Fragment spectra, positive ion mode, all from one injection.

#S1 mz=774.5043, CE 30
top (>60%): [146.9816 [C2H5NaO4P+], 591.4395 [C39H59O4+]]
high (25-60%): [86.0964 [C5H12N+], 184.0729, 715.4294 [C39H65NaO8P+ (loss of C3H9N)]]
mid (5-25%): [514.3409 [C29H50NNaO3P+], 592.4406, 774.5127]
Ion C42H74NNaO8P+, likely [M+Na]+ of C42H74NO8P; structure open. Class: Glycerophospholipids. Confidence 0.96. Eluted at 440 s.

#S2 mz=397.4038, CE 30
top (>60%): [71.0855 [C5H11+], 83.0855 [C6H11+], 95.0853 [C7H11+], 97.1011 [C7H13+], 110.1047]
high (25-60%): [327.2449, 353.7435, 377.7862]
Composition C26H53O2+; not identified further. Confidence 0.99. Eluted at 440 s.
Possible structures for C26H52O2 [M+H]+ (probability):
hexacosanoate, CCCCCCCCCCCCCCCCCCCCCCCCCC(=O)O: 0.30
Ethyl tetracosanoate, CCCCCCCCCCCCCCCCCCCCCCCC(=O)OCC: 0.13
6-Hydroxy-8-hexacosanone, CCCCCCCCCCCCCCCCCCC(=O)CC(O)CCCCC: 0.08
2,2-dibutyl-4,6,8-triethyldodecanoic acid, CCCCC(CC)CC(CC)CC(CC)CC(CCCC)(CCCC)C(=O)O: 0.04
Methyl pentacosanoate, CCCCCCCCCCCCCCCCCCCCCCCCC(=O)OC: 0.03
none of these: 0.42

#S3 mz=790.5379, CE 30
top (>60%): [184.0732 [C5H15NO4P+]]
low (<5%): [86.0963]
Composition C45H77NO8P+; not identified further. Class: Glycerophospholipids. Confidence 1.00. Eluted at 441 s.

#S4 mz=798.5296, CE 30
top (>60%): [184.0732 [C5H15NO4P+]]
mid (5-25%): [86.0962, 325.2740 [C20H37O3+]]
low (<5%): [235.7822, 290.8649, 469.7084, 609.4908]
Composition C43H77NO10P+; not identified further. Class: Glycerophospholipids. Confidence 0.91. Eluted at 439 s.

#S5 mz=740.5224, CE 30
top (>60%): [184.0733 [C5H15NO4P+]]
low (<5%): [86.0963]
Tentative composition C41H75NO8P+. Eluted at 441 s.

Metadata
Mass spectrometer: Thermo Orbitrap ID-X Tribrid
Study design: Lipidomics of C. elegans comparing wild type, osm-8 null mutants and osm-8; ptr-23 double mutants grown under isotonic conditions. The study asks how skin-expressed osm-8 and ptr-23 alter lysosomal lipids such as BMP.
Run type: pooled QC
Method: positive mode lipidomics, C18
Sample: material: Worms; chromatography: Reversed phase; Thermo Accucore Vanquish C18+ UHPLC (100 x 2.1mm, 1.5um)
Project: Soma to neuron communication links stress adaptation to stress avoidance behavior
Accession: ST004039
